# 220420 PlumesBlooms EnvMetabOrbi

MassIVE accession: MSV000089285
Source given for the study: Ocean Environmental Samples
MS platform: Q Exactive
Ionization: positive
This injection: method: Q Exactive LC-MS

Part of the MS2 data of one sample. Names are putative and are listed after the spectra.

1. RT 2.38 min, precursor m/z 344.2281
87.0442; 7% (C4H7O2+)
89.0599; 100% (C4H9O2+)
133.0860; 66% (C6H13O3+)
175.0755; 2%
177.1124; 16% (C8H17O4+)
217.0859; 2%
239.1496; 3%
245.0813; 3%
245.1173; 3%
263.0918; 4%
273.1128; 2%
281.1030; 3%
283.1752; 3%
291.0870; 5%
291.1226; 3%
308.1132; 2%
309.0974; 10%
309.1343; 5%
326.1237; 3%
327.1103; 8%
327.2016; 33% (C14H31O8+)
2. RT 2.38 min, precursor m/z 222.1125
147.0681; 12% (C9H9NO+•)
148.0759; 5% (C9H10NO+)
160.0759; 2%
161.0837; 8%
162.0908; 3%
176.0728; 3%
176.1072; 62% (C11H14NO+)
178.0857; 2%
178.1226; 2%
190.0859; 4% (C11H12NO2+)
194.0808; 2%
194.1177; 2%
204.0653; 3%
204.1022; 83% (C12H14NO2+)
204.1397; 2%
222.1128; 100% (C12H16NO3+ (precursor))
3. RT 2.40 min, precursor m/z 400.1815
83.0494; 16% (C5H7O+)
85.0286; 19% (C4H5O2+)
87.0442; 14% (C4H7O2+)
97.0285; 10% (C5H5O2+)
99.0442; 33% (C5H7O2+)
101.0599; 7% (C5H9O2+)
111.0442; 30% (C6H7O2+)
113.0233; 10% (C5H5O3+)
125.0597; 6% (C7H9O2+)
127.0391; 36% (C6H7O3+)
129.0547; 8% (C6H9O3+)
141.0550; 12% (C7H9O3+)
143.0708; 6% (C7H11O3+)
145.0498; 16% (C6H9O4+)
155.0341; 73% (C7H7O4+)
169.0498; 100% (C8H9O4+)
173.0447; 28% (C7H9O5+)
187.0605; 32% (C8H11O5+)
205.0704; 7% (C8H13O6+)
301.1065; 7%
319.1184; 9%
337.0923; 6%
347.0761; 6%
347.1131; 12%
365.0872; 10%
365.1258; 15%
383.0980; 7%
383.1405; 11%
4. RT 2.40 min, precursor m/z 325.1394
87.0442; 5% (C4H7O2+)
124.0758; 7% (C7H10NO+)
131.0702; 4% (C6H11O3+)
136.0756; 4% (C8H10NO+)
140.0707; 5% (C7H10NO2+)
202.0868; 4% (C12H12NO2+)
218.1176; 6% (C13H16NO2+)
220.0967; 9% (C12H14NO3+)
233.0938; 5%
234.1130; 5% (C13H16NO3+)
247.1107; 6%
261.1225; 7%
262.1070; 14% (C14H16NO4+)
263.1045; 5%
263.1398; 6% (C14H19N2O3+)
265.1185; 8% (C13H17N2O4+)
275.1031; 7% (C14H15N2O4+)
279.1346; 15% (C14H19N2O4+)
280.1166; 9%
289.1176; 13%
290.1008; 10%
293.1136; 15% (C14H17N2O5+)
293.1556; 5%
307.0918; 6%
307.1293; 51% (C15H19N2O5+)
307.1655; 7%
308.1122; 23%
325.1402; 100% (C15H21N2O6+ (precursor))
5. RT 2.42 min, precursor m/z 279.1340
85.0285; 3% (C4H5O2+)
110.0601; 4% (C6H8NO+)
111.0441; 2% (C6H7O2+)
124.0761; 2% (C7H10NO+)
125.0599; 3% (C7H9O2+)
127.0391; 7% (C6H7O3+)
128.0706; 2% (C6H10NO2+)
140.0709; 2% (C7H10NO2+)
142.0864; 4% (C7H12NO2+)
149.0236; 13% (C8H5O3+)
152.0707; 6% (C8H10NO2+)
163.0867; 5% (C9H11N2O+)
184.0968; 5% (C9H14NO3+)
202.1072; 8% (C9H16NO4+)
216.1031; 2% (C13H14NO2+)
217.1339; 2% (C13H17N2O+)
219.1133; 4% (C12H15N2O2+)
229.0971; 3% (C13H13N2O2+)
233.1296; 4% (C13H17N2O2+)
234.1129; 2% (C13H16NO3+)
234.1337; 2%
235.1432; 3%
243.1142; 2%
247.1083; 12% (C13H15N2O3+)
261.0877; 3%
261.1237; 20% (C14H17N2O3+)
262.1076; 5% (C14H16NO4+)
279.1354; 100% (C14H19N2O4+ (precursor))
6. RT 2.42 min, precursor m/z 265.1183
110.0602; 3% (C6H8NO+)
111.0441; 2% (C6H7O2+)
124.0758; 2% (C7H10NO+)
133.0759; 2% (C8H9N2+)
138.0553; 3% (C7H8NO2+)
139.0585; 3%
163.0866; 2% (C9H11N2O+)
176.1073; 2% (C11H14NO+)
189.1033; 2% (C11H13N2O+)
191.1174; 2% (C11H15N2O+)
203.1183; 4% (C12H15N2O+)
204.1019; 3% (C12H14NO2+)
205.0981; 4% (C11H13N2O2+)
219.1141; 6%
219.1500; 5%
220.0955; 4%
220.1336; 2%
221.1284; 5% (C12H17N2O2+)
229.0977; 15% (C13H13N2O2+)
230.1168; 2%
233.0931; 7% (C12H13N2O3+)
233.1287; 6%
237.1236; 2% (C12H17N2O3+)
247.1080; 38% (C13H15N2O3+)
247.1442; 28%
248.0911; 6% (C13H14NO4+)
248.1284; 4%
265.1191; 100% (C13H17N2O4+ (precursor))
7. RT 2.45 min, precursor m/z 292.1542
83.0494; 3% (C5H7O+)
87.0444; 2% (C4H7O2+)
99.0443; 4% (C5H7O2+)
110.0603; 3% (C6H8NO+)
111.0440; 5% (C6H7O2+)
112.0759; 3% (C6H10NO+)
115.0391; 6% (C5H7O3+)
125.0602; 2% (C7H9O2+)
128.0708; 7% (C6H10NO2+)
139.0392; 2% (C7H7O3+)
142.0865; 2% (C7H12NO2+)
154.0499; 2% (C7H8NO3+)
169.0498; 4% (C8H9O4+)
179.0338; 2% (C9H7O4+)
228.0839; 2%
232.1342; 2% (C14H18NO2+)
239.0923; 2%
242.1015; 6%
246.1113; 2%
247.1099; 2%
247.1437; 2%
257.1027; 3%
260.1107; 3%
264.1225; 2% (C14H18NO4+)
274.1093; 4%
274.1453; 3%
275.1398; 3%
292.1556; 100% (C16H22NO4+ (precursor))
8. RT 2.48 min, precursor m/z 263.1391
83.0492; 1%
87.0442; 5% (C4H7O2+)
99.0441; 1% (C5H7O2+)
111.0445; 2% (C6H7O2+)
125.0598; 2% (C7H9O2+)
127.0391; 2% (C6H7O3+)
135.0441; 2% (C8H7O2+)
139.0391; 4% (C7H7O3+)
153.0544; 2% (C8H9O3+)
158.0963; 1%
167.0706; 1% (C9H11O3+)
169.0496; 2%
189.1035; 2%
202.1245; 1%
203.0817; 2% (C11H11N2O2+)
203.1185; 4% (C12H15N2O+)
213.1026; 2% (C13H13N2O+)
217.0999; 1%
217.1342; 3% (C13H17N2O+)
219.1135; 1%
219.1490; 1% (C13H19N2O+)
231.0759; 1%
231.1131; 29% (C13H15N2O2+)
245.0921; 5%
245.1286; 17% (C14H17N2O2+)
246.1139; 1%
246.1488; 4%
263.1397; 100% (C14H19N2O3+ (precursor))
9. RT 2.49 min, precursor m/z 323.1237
87.0442; 6% (C4H7O2+)
101.0599; 11% (C5H9O2+)
111.0441; 6% (C6H7O2+)
124.0758; 7% (C7H10NO+)
126.0550; 6% (C6H8NO2+)
127.0391; 9% (C6H7O3+)
135.0443; 6% (C8H7O2+)
138.0554; 5% (C7H8NO2+)
156.1020; 5% (C8H14NO2+)
196.0699; 6%
259.1072; 8% (C14H15N2O3+)
260.0910; 5%
261.1234; 10% (C14H17N2O3+)
263.1031; 9% (C13H15N2O4+)
273.0871; 5% (C14H13N2O4+)
273.1215; 5%
277.1183; 15% (C14H17N2O4+)
277.1552; 5%
278.1000; 5%
287.1028; 15% (C15H15N2O4+)
287.1367; 5%
291.0977; 20% (C14H15N2O5+)
291.1332; 12%
305.1133; 36% (C15H17N2O5+)
305.1501; 28%
306.0981; 8% (C15H16NO6+)
306.1432; 10%
323.1241; 100% (C15H19N2O6+ (precursor))
10. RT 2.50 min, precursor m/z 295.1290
86.0966; 6% (C5H12N+)
102.0550; 5% (C4H8NO2+)
111.0442; 5% (C6H7O2+)
127.0397; 5% (C6H7O3+)
135.0444; 4% (C8H7O2+)
136.0758; 5% (C8H10NO+)
139.0389; 7% (C7H7O3+)
169.0495; 5% (C8H9O4+)
217.0974; 4% (C12H13N2O2+)
218.0824; 4% (C12H12NO3+)
231.1128; 10% (C13H15N2O2+)
232.0970; 6% (C13H14NO3+)
233.0935; 4%
233.1296; 5% (C13H17N2O2+)
235.1085; 8% (C12H15N2O3+)
249.1248; 16%
250.1061; 7%
250.1443; 9%
259.1080; 5% (C14H15N2O3+)
260.0919; 4% (C14H14NO4+)
263.1029; 15% (C13H15N2O4+)
263.1388; 5%
277.0819; 6%
277.1184; 40% (C14H17N2O4+)
277.1546; 11%
278.1030; 11% (C14H16NO5+)
278.1424; 5%
295.1299; 100% (C14H19N2O5+ (precursor))
11. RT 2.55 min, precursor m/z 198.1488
96.0810; 2%
98.0602; 2%
98.0965; 7% (C6H12N+)
101.0597; 2%
110.0602; 3%
112.0759; 3%
124.0395; 4%
124.0758; 10% (C7H10NO+)
124.1123; 9% (C8H14N+)
138.0550; 4%
138.0915; 6% (C8H12NO+)
138.1278; 3%
139.0755; 3%
152.1074; 2%
152.1431; 2%
156.0658; 5%
156.1021; 16% (C8H14NO2+)
166.0500; 5%
166.0863; 4%
166.1229; 73% (C10H16NO+)
167.0455; 2%
180.0656; 4%
180.1011; 6%
180.1366; 2%
184.0605; 2%
198.1490; 100% (C11H20NO2+ (precursor))
12. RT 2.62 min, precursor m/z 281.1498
87.0443; 2% (C4H7O2+)
124.0759; 5% (C7H10NO+)
127.0391; 3% (C6H7O3+)
147.0917; 10% (C9H11N2+)
165.1032; 2% (C9H13N2O+)
176.1072; 3% (C11H14NO+)
190.0861; 2% (C11H12NO2+)
192.1018; 2% (C11H14NO2+)
218.0827; 2%
218.1173; 2% (C13H16NO2+)
219.1145; 2%
221.0954; 2%
221.1321; 2%
231.1143; 2%
235.1116; 3%
235.1455; 3%
236.0912; 2% (C12H14NO4+)
236.1270; 2%
237.1228; 2% (C12H17N2O3+)
245.1317; 2%
246.1125; 2% (C14H16NO3+)
249.0877; 3%
249.1229; 5% (C13H17N2O3+)
263.1039; 8%
263.1395; 17% (C14H19N2O3+)
264.0872; 3%
264.1237; 6% (C14H18NO4+)
281.1504; 100% (C14H21N2O4+ (precursor))

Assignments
1 (344.2281): [M+NH4]+ of C14H30O8: heptaethylene glycol, OCCOCCOCCOCCOCCOCCOCCO, or an isomer much like it. (p = 0.90).
Candidates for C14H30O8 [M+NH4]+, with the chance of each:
  heptaethylene glycol, OCCOCCOCCOCCOCCOCCOCCO, p=0.15
  other, p=0.85
2 (222.1125): C12H16NO3+; most likely C12H15NO3 as [M+H]+. No structure assigned. (p = 0.92)
3 (400.1815): C15H30NO11+; most likely C15H26O11 as [M+NH4]+. No structure assigned.
4 (325.1394): The ion is C15H21N2O6+. (p = 0.99)
5 (279.1340): The ion is C14H19N2O4+. (p = 0.91)
6 (265.1183): The ion is C13H17N2O4+. (p = 0.99)
7 (292.1542): The ion is C16H22NO4+. (p = 0.99)
8 (263.1391): The ion is C14H19N2O3+.
9 (323.1237): The ion is C15H19N2O6+. (p = 0.95)
10 (295.1290): The ion is C14H19N2O5+. (p = 1.00)
11 (198.1488): The ion is C11H20NO2+. (p = 1.00)
12 (281.1498): The ion is C14H21N2O4+.
